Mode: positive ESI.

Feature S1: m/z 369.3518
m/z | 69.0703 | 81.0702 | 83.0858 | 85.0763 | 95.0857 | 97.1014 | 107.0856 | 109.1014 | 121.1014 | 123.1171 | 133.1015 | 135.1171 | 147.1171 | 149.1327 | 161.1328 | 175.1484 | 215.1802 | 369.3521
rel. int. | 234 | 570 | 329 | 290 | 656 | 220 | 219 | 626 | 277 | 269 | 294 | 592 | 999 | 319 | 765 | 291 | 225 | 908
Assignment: Composition C27H45+; not identified further. Eluted at 443 s.

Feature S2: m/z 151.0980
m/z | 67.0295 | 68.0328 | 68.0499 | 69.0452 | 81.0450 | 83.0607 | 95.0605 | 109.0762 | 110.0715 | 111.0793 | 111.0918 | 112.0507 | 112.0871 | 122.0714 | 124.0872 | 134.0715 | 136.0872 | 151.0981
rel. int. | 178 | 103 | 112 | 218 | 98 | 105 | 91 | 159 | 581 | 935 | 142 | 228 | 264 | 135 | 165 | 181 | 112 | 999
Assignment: Composition C7H11N4+; not identified further. Eluted at 443 s.

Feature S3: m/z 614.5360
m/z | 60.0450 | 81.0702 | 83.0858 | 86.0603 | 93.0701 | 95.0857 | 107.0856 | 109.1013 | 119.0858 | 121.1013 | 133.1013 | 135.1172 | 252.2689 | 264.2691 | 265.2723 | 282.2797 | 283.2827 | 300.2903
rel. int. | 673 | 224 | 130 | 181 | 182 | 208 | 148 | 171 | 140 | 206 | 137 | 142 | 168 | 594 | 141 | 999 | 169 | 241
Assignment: C36H72NO6+; most likely C36H71NO6 as [M+H]+. No structure assigned. Eluted at 443 s.
Possible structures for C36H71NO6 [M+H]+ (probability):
  CCCCCCCCCCCCCCC(OC(C)=O)C(=O)NC(CO)C(O)C(O)CCCCCCCCCCCCCC (in silico) 0.12
  CCCCCCCCCCCCCCC(O)C(O)C(CO)NC(=O)CCCCCCCCCCCCCCCOC(C)=O 0.05
  something else 0.83

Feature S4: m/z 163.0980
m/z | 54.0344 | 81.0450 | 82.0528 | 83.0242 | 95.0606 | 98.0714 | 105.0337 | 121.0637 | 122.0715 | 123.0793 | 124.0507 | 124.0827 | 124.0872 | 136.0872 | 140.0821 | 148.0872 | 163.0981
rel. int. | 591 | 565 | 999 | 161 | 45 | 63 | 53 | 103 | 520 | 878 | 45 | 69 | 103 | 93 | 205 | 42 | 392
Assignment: Composition C8H11N4+; not identified further. Eluted at 444 s.

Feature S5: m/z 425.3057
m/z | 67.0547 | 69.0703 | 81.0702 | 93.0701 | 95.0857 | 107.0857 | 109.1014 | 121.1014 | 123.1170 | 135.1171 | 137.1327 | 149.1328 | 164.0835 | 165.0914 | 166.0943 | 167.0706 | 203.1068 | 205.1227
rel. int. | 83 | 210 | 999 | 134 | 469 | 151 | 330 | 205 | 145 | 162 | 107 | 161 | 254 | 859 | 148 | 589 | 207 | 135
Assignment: Composition C28H41O3+; not identified further. Eluted at 444 s.

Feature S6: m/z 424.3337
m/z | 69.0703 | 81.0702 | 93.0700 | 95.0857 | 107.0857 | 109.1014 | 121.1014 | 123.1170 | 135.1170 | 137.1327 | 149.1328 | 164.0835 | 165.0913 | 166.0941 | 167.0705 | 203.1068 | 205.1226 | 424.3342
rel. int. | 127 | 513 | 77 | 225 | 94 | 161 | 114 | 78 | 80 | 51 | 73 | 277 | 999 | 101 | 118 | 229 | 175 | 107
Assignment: Level 4: C29H44O2+. Eluted at 446 s.

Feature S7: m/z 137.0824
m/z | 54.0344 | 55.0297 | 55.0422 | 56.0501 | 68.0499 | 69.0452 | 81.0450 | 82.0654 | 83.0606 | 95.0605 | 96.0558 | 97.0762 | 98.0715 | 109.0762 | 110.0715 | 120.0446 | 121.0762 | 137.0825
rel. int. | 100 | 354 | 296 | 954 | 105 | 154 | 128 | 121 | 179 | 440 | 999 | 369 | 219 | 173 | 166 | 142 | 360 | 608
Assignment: Composition C6H9N4+; not identified further. Eluted at 446 s.

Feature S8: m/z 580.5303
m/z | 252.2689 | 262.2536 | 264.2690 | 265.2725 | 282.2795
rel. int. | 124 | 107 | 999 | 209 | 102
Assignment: C36H70NO4+; most likely C36H69NO4 as [M+H]+. No structure assigned. Class: Sphingolipids. Eluted at 447 s.

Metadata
Source: Mus musculus
Instrument: Q Exactive
Method: C18 positive mode DDA Q Exactive
Material: feces
Project: Maternal Infant Mouse Antibiotics
